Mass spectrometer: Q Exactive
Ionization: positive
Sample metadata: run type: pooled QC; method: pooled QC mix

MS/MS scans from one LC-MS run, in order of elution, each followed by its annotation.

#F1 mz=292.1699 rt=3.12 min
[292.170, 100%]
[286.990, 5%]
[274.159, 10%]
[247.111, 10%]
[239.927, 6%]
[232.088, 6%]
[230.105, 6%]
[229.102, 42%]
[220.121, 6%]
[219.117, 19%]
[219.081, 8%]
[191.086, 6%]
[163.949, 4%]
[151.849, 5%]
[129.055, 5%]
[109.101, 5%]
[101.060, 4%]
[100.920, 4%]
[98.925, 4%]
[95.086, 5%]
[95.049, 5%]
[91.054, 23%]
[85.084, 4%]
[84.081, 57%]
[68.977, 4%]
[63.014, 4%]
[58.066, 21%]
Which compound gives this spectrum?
C20H22NO+; most likely C20H21NO as [M+H]+. No structure assigned. Estimated probability 0.90.
Structure candidates for C20H21NO [M+H]+, most likely first: CN(C)CCC=C1c2ccccc2C2OC2c2ccccc21, p=22% | CN(C)CCC=C1c2ccccc2CC(=O)c2ccccc21 (in silico), p=6% | CN(C)CC1CC2=C(O1)c1ccccc1Cc1ccccc12, p=3% | something else, p=69%
Peak formulas, by exact mass: m/z 58.066 C3H8N+ | m/z 84.081 C5H10N+ | m/z 91.054 C7H7+ | m/z 95.049 C6H7O+ | m/z 95.086 C7H11+ | m/z 109.101 C8H13+ | m/z 191.086 C15H11+ | m/z 219.081 C16H11O+ (loss of C4H11N) | m/z 219.117 C17H15+ (loss of C3H7NO) | m/z 229.102 C18H13+ (loss of C2H9NO) | m/z 232.088 C17H12O+• | m/z 247.111 C18H15O+ (loss of C2H7N) | m/z 274.159 C20H20N+ (loss of H2O) | m/z 292.170 C20H22NO+ precursor

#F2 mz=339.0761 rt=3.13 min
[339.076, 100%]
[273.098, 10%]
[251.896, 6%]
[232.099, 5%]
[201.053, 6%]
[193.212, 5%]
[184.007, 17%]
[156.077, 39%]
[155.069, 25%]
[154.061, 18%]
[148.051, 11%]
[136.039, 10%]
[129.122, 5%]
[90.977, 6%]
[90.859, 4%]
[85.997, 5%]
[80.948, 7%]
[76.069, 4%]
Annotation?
C13H15N4O5S+; most likely C13H14N4O5S as [M+H]+. No structure assigned. Class: Benzene and substituted derivatives. Estimated probability 0.95.
Structure candidates for C13H14N4O5S [M+H]+, most likely first: COc1cc(NS(=O)(=O)c2ccc(NC=O)cc2)nc(OC)n1, p=48% | COc1cc(OC)nc(NS(=O)(=O)c2ccc(NC=O)cc2)n1 (in silico), p=7% | something else, p=45%
Peak formulas, by exact mass: m/z 136.039 C7H6NO2+ | m/z 148.051 C7H6N3O+ | m/z 154.061 C6H8N3O2+ | m/z 155.069 C6H9N3O2+• | m/z 156.077 C6H10N3O2+ | m/z 184.007 C7H6NO3S+ | m/z 201.053 C10H7N3O2+• | m/z 273.098 C13H13N4O3+ (loss of H2O2S) | m/z 339.076 C13H15N4O5S+ precursor

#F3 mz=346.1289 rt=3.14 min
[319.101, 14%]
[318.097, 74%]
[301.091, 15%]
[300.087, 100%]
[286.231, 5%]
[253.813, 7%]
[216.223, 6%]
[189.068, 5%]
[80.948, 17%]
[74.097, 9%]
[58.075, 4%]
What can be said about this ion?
C18H20NO6+; most likely C18H19NO6 as [M+H]+. No structure assigned. Estimated probability 0.94.
Peak formulas, by exact mass: m/z 74.097 C4H12N+ | m/z 300.087 C16H14NO5+ (loss of C2H6O) | m/z 318.097 C16H16NO6+ (loss of C2H4)

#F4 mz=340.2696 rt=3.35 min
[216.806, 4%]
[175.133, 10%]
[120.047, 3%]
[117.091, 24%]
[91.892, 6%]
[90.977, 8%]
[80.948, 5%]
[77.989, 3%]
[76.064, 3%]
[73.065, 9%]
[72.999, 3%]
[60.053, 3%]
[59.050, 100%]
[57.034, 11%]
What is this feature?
C16H38NO6+; most likely C16H34O6 as [M+NH4]+. No structure assigned. Class: Organooxygen compounds. Estimated probability 0.98.
Structure candidates for C16H34O6 [M+NH4]+, most likely first: COCC(C)OCC(C)OCC(C)OCC(C)OCC(C)O, p=10% | COC(C)COC(C)COC(C)COC(C)COC(C)CO, p=10% | something else, p=80%
Peak formulas, by exact mass: m/z 57.034 C3H5O+ | m/z 59.050 C3H7O+ | m/z 73.065 C4H9O+ | m/z 117.091 C6H13O2+ | m/z 175.133 C9H19O3+

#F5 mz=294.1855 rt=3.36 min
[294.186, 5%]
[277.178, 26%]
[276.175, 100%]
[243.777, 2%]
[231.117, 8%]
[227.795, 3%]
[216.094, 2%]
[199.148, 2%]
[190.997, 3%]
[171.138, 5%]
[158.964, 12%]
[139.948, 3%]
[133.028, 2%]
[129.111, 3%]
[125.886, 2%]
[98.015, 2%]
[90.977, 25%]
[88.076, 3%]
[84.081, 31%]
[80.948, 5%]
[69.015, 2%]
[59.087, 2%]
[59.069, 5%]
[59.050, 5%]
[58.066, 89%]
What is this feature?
C20H24NO+; most likely C20H23NO as [M+H]+. No structure assigned. Class: Dibenzocycloheptenes. Estimated probability 0.97.
Structure candidates for C20H23NO [M+H]+, most likely first: E-10-Hydroxyamitriptyline, CN(C)CCC=C1c2ccccc2CC(O)c2ccccc21, p=30% | CN(C)CCCC1(O)c2ccccc2C=Cc2ccccc21, p=14% | CN(C)CCCC1(O)C=c2ccccc2=Cc2ccccc21, p=6% | something else, p=50%
Peak formulas, by exact mass: m/z 58.066 C3H8N+ | m/z 59.050 C3H7O+ | m/z 84.081 C5H10N+ | m/z 231.117 C18H15+ (loss of C2H9NO) | m/z 276.175 C20H22N+ (loss of H2O) | m/z 294.186 C20H24NO+ precursor

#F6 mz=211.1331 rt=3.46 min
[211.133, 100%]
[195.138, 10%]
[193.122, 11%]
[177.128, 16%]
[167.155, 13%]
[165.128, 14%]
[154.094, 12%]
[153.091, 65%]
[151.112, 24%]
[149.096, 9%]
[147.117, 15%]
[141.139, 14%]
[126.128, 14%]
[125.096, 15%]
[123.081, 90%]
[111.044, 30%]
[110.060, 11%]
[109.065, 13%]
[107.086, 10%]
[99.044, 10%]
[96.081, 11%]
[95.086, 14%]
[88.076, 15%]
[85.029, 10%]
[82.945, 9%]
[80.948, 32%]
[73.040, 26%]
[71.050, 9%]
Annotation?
The ion is C12H19O3+. Estimated probability 0.99.
Peak formulas, by exact mass: m/z 71.050 C4H7O+ | m/z 85.029 C4H5O2+ | m/z 95.086 C7H11+ | m/z 99.044 C5H7O2+ | m/z 107.086 C8H11+ | m/z 109.065 C7H9O+ | m/z 111.044 C6H7O2+ | m/z 123.081 C8H11O+ (loss of C4H8O2) | m/z 125.096 C8H13O+ (loss of C4H6O2) | m/z 147.117 C11H15+ (loss of CH2O2 + H2O) | m/z 149.096 C10H13O+ (loss of C2H6O2) | m/z 151.112 C10H15O+ (loss of C2H4O2) | m/z 153.091 C9H13O2+ (loss of C3H6O) | m/z 165.128 C11H17O+ (loss of CH2O2) | m/z 193.122 C12H17O2+ (loss of H2O) | m/z 211.133 C12H19O3+ precursor

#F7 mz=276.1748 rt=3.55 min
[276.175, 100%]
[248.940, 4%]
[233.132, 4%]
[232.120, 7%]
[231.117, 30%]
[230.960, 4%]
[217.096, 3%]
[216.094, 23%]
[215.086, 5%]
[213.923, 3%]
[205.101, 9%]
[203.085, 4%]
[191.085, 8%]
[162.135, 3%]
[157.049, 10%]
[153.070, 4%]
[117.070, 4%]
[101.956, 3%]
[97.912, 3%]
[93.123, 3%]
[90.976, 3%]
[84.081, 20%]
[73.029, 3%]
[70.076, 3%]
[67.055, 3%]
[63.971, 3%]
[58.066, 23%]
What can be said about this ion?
C20H22N+; most likely C20H21N as [M+H]+. No structure assigned. Estimated probability 0.94.
Structure candidates for C20H21N [M+H]+, most likely first: cyclobenzaprine, CN(C)CCC=C1c2ccccc2C=Cc2ccccc21, p=45% | CN(C)CCC=C1C=c2ccccc2=Cc2ccccc21, p=6% | something else, p=49%
Peak formulas, by exact mass: m/z 58.066 C3H8N+ | m/z 67.055 C5H7+ | m/z 84.081 C5H10N+ | m/z 117.070 C9H9+ | m/z 153.070 C12H9+ | m/z 191.085 C15H11+ (loss of C5H11N) | m/z 203.085 C16H11+ (loss of C4H11N) | m/z 205.101 C16H13+ (loss of C4H9N) | m/z 216.094 C17H12+• | m/z 231.117 C18H15+ (loss of C2H7N) | m/z 233.132 C18H17+ (loss of C2H5N) | m/z 276.175 C20H22N+ precursor

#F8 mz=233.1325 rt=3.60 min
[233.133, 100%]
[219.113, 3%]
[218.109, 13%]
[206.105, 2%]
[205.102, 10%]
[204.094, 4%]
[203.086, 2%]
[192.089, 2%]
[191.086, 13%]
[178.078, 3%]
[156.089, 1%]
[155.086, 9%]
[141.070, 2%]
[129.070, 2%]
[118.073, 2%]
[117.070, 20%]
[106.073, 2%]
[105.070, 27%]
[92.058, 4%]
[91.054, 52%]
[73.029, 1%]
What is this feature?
The ion is C18H17+. Estimated probability 1.00.
Peak formulas, by exact mass: m/z 91.054 C7H7+ | m/z 105.070 C8H9+ | m/z 117.070 C9H9+ | m/z 129.070 C10H9+ | m/z 155.086 C12H11+ (loss of C6H6) | m/z 191.086 C15H11+ (loss of C3H6) | m/z 203.086 C16H11+ (loss of C2H6) | m/z 205.102 C16H13+ (loss of C2H4) | m/z 218.109 C17H14+• | m/z 233.133 C18H17+ precursor

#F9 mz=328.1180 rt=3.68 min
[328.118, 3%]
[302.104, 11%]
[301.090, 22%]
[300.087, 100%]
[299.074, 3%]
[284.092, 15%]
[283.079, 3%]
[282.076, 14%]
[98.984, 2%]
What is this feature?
C18H18NO5+; most likely C18H17NO5 as [M+H]+. No structure assigned. Estimated probability 0.91.
Peak formulas, by exact mass: m/z 282.076 C16H12NO4+ (loss of C2H6O) | m/z 284.092 C16H14NO4+ (loss of C2H4O) | m/z 300.087 C16H14NO5+ (loss of C2H4) | m/z 328.118 C18H18NO5+ precursor

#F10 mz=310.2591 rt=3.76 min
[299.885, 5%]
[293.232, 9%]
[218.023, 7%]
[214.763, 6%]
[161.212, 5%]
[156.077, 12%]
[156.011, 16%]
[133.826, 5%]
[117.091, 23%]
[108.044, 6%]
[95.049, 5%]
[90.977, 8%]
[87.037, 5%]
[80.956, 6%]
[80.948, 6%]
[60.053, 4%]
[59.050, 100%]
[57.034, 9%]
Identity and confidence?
C15H36NO5+; most likely C15H32O5 as [M+NH4]+. No structure assigned. Class: Organooxygen compounds. Estimated probability 0.96.
Structure candidates for C15H32O5 [M+NH4]+, most likely first: CC(O)COC(C)COC(C)COC(C)COC(C)C, p=26% | 2-[2-[2-(2-propoxypropoxy)propoxy]propoxy]propan-1-ol, CCCOC(C)COC(C)COC(C)COC(C)CO (in silico), p=8% | CCCOCC(C)OCC(C)OCC(C)OCC(C)O, p=7% | CC(C)OC(C)COC(C)COC(C)COC(C)CO, p=5% | something else, p=54%
Peak formulas, by exact mass: m/z 57.034 C3H5O+ | m/z 59.050 C3H7O+ | m/z 95.049 C6H7O+ | m/z 117.091 C6H13O2+ | m/z 293.232 C15H33O5+ (loss of NH3)

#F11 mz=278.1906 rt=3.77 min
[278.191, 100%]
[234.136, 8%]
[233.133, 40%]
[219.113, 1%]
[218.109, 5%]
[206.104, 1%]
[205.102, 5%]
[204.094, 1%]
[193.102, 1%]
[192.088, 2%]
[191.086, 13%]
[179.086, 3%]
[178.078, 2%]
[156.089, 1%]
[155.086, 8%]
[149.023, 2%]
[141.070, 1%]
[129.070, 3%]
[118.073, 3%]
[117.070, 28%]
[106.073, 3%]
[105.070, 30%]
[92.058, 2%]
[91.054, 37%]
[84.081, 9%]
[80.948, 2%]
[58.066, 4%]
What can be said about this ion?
The ion is C20H24N+. Class: Dibenzocycloheptenes. Estimated probability 1.00.
Peak formulas, by exact mass: m/z 58.066 C3H8N+ | m/z 84.081 C5H10N+ | m/z 91.054 C7H7+ | m/z 105.070 C8H9+ | m/z 117.070 C9H9+ | m/z 129.070 C10H9+ | m/z 155.086 C12H11+ | m/z 179.086 C14H11+ (loss of C6H13N) | m/z 191.086 C15H11+ (loss of C5H13N) | m/z 205.102 C16H13+ (loss of C4H11N) | m/z 218.109 C17H14+• | m/z 233.133 C18H17+ (loss of C2H7N) | m/z 278.191 C20H24N+ precursor

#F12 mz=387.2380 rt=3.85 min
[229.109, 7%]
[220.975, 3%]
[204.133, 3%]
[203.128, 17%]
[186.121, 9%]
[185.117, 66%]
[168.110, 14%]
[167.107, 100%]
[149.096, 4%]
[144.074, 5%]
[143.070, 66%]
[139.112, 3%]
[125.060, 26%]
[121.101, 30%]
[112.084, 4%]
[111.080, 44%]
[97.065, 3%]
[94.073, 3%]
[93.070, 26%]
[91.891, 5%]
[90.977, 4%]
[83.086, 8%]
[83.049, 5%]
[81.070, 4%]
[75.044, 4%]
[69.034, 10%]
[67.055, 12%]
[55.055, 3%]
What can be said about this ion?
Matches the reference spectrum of 2-[5-[2-[2-[5-(2-hydroxypropyl)oxolan-2-yl]propanoyloxy]propyl]oxolan-2-yl]propanoic acid. Formula C20H34O7, ion [M+H]+, structure CC(O)CC1CCC(C(C)C(=O)OC(C)CC2CCC(C(C)C(=O)O)O2)O1. (Organic acids and derivatives / Carboxylic acids and derivatives).
Peak formulas, by exact mass: m/z 55.055 C4H7+ | m/z 67.055 C5H7+ | m/z 69.034 C4H5O+ | m/z 75.044 C3H7O2+ | m/z 81.070 C6H9+ | m/z 83.049 C5H7O+ | m/z 83.086 C6H11+ | m/z 93.070 C7H9+ | m/z 97.065 C6H9O+ | m/z 111.080 C7H11O+ | m/z 121.101 C9H13+ | m/z 125.060 C7H9O2+ | m/z 139.112 C9H15O+ | m/z 143.070 C7H11O3+ | m/z 149.096 C10H13O+ | m/z 167.107 C10H15O2+ | m/z 185.117 C10H17O3+ | m/z 203.128 C10H19O4+

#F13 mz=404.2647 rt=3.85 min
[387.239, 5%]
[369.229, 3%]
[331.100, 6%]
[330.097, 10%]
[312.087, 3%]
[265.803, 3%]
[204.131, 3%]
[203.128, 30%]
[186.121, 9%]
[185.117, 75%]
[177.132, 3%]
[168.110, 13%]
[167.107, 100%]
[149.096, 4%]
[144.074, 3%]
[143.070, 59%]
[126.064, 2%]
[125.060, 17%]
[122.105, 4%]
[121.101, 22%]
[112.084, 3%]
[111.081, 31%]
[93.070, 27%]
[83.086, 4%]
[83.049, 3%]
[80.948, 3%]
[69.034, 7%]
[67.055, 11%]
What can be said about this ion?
Neutral formula C20H34O7 ([M+NH4]+); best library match 2-[5-[2-[2-[5-(2-hydroxypropyl)oxolan-2-yl]propanoyloxy]propyl]oxolan-2-yl]propanoic acid, SMILES CC(O)CC1CCC(C(C)C(=O)OC(C)CC2CCC(C(C)C(=O)O)O2)O1. (Organic acids and derivatives / Carboxylic acids and derivatives).
Peak formulas, by exact mass: m/z 67.055 C5H7+ | m/z 69.034 C4H5O+ | m/z 93.070 C7H9+ | m/z 111.081 C7H11O+ | m/z 121.101 C9H13+ | m/z 125.060 C7H9O2+ | m/z 143.070 C7H11O3+ | m/z 149.096 C10H13O+ | m/z 167.107 C10H15O2+ | m/z 185.117 C10H17O3+ | m/z 203.128 C10H19O4+

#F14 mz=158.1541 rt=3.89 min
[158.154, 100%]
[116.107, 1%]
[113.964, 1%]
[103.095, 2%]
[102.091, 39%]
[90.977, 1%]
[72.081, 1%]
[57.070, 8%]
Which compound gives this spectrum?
C9H20NO+; most likely C9H19NO as [M+H]+. No structure assigned. Estimated probability 0.97.
Peak formulas, by exact mass: m/z 57.070 C4H9+ | m/z 102.091 C5H12NO+ (loss of C4H8) | m/z 158.154 C9H20NO+ precursor

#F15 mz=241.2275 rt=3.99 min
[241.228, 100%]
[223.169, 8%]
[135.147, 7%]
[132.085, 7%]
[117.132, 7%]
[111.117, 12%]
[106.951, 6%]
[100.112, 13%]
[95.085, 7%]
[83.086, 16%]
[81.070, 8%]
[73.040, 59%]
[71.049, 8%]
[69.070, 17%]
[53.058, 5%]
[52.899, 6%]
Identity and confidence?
The ion is C14H29N2O+. Estimated probability 0.95.
Peak formulas, by exact mass: m/z 69.070 C5H9+ | m/z 71.049 C4H7O+ | m/z 73.040 C2H5N2O+ | m/z 81.070 C6H9+ | m/z 83.086 C6H11+ | m/z 95.085 C7H11+ | m/z 100.112 C6H14N+ | m/z 111.117 C8H15+ | m/z 241.228 C14H29N2O+ precursor

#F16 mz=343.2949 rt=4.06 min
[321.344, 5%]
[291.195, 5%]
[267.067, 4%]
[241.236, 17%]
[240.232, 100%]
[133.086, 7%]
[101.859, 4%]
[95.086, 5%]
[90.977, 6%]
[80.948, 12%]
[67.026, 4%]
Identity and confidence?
The ion is C19H39N2O3+. Class: Carboxylic acids and derivatives. Estimated probability 0.99.
Peak formulas, by exact mass: m/z 95.086 C7H11+ | m/z 240.232 C15H30NO+

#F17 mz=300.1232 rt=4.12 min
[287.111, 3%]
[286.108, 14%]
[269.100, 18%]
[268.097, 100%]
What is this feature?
C17H18NO4+; most likely C17H17NO4 as [M+H]+. No structure assigned. Class: Coumarins and derivatives. Estimated probability 0.99.
Structure candidates for C17H17NO4 [M+H]+, most likely first: COC(=O)c1cc2cc3c4c(c2oc1=O)CCCN4CCC3 (in silico), p=20% | something else, p=80%
Peak formulas, by exact mass: m/z 268.097 C16H14NO3+ (loss of CH4O) | m/z 286.108 C16H16NO4+ (loss of CH2)

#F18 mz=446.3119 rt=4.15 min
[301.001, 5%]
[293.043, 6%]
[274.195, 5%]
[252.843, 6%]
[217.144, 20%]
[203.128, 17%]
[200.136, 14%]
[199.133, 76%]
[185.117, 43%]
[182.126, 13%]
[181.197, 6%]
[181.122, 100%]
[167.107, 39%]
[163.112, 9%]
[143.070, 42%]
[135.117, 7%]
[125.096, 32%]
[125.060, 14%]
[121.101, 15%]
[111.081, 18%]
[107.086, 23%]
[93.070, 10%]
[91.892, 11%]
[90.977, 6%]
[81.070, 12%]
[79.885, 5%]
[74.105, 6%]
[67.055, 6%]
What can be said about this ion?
C23H44NO7+; most likely C23H40O7 as [M+NH4]+. No structure assigned. Class: Carboxylic acids and derivatives. Estimated probability 0.98.
Peak formulas, by exact mass: m/z 67.055 C5H7+ | m/z 81.070 C6H9+ | m/z 93.070 C7H9+ | m/z 107.086 C8H11+ | m/z 111.081 C7H11O+ | m/z 121.101 C9H13+ | m/z 125.060 C7H9O2+ | m/z 125.096 C8H13O+ | m/z 135.117 C10H15+ | m/z 143.070 C7H11O3+ | m/z 163.112 C11H15O+ | m/z 167.107 C10H15O2+ | m/z 181.122 C11H17O2+ | m/z 185.117 C10H17O3+ | m/z 199.133 C11H19O3+ | m/z 203.128 C10H19O4+ | m/z 217.144 C11H21O4+

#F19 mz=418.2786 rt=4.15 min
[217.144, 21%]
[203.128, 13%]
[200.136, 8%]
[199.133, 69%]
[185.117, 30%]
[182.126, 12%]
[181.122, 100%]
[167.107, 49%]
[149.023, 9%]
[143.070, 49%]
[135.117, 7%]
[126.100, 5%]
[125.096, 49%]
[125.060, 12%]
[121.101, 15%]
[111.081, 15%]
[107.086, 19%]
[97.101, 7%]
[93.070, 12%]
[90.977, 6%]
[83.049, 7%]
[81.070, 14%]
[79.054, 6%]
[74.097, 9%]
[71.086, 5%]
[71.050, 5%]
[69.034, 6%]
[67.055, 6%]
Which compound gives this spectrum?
The ion is C21H40NO7+. Class: Carboxylic acids and derivatives. Estimated probability 1.00.
Peak formulas, by exact mass: m/z 67.055 C5H7+ | m/z 69.034 C4H5O+ | m/z 71.050 C4H7O+ | m/z 71.086 C5H11+ | m/z 79.054 C6H7+ | m/z 81.070 C6H9+ | m/z 83.049 C5H7O+ | m/z 93.070 C7H9+ | m/z 97.101 C7H13+ | m/z 107.086 C8H11+ | m/z 111.081 C7H11O+ | m/z 121.101 C9H13+ | m/z 125.060 C7H9O2+ | m/z 125.096 C8H13O+ | m/z 135.117 C10H15+ | m/z 143.070 C7H11O3+ | m/z 149.023 C8H5O3+ | m/z 167.107 C10H15O2+ | m/z 181.122 C11H17O2+ | m/z 185.117 C10H17O3+ | m/z 199.133 C11H19O3+ | m/z 203.128 C10H19O4+ | m/z 217.144 C11H21O4+

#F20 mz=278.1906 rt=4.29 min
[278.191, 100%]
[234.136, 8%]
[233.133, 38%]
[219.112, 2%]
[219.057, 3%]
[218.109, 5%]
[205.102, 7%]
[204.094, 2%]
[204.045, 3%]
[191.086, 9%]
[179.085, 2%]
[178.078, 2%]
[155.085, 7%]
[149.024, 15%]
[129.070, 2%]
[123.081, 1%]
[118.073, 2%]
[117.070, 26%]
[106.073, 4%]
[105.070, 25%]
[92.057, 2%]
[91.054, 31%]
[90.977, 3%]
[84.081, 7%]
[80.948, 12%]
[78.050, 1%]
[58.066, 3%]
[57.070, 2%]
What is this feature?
The ion is C20H24N+. Class: Dibenzocycloheptenes. Estimated probability 1.00.
Peak formulas, by exact mass: m/z 57.070 C4H9+ | m/z 58.066 C3H8N+ | m/z 84.081 C5H10N+ | m/z 91.054 C7H7+ | m/z 105.070 C8H9+ | m/z 117.070 C9H9+ | m/z 129.070 C10H9+ | m/z 155.085 C12H11+ | m/z 179.085 C14H11+ (loss of C6H13N) | m/z 191.086 C15H11+ (loss of C5H13N) | m/z 205.102 C16H13+ (loss of C4H11N) | m/z 218.109 C17H14+• | m/z 233.133 C18H17+ (loss of C2H7N) | m/z 278.191 C20H24N+ precursor
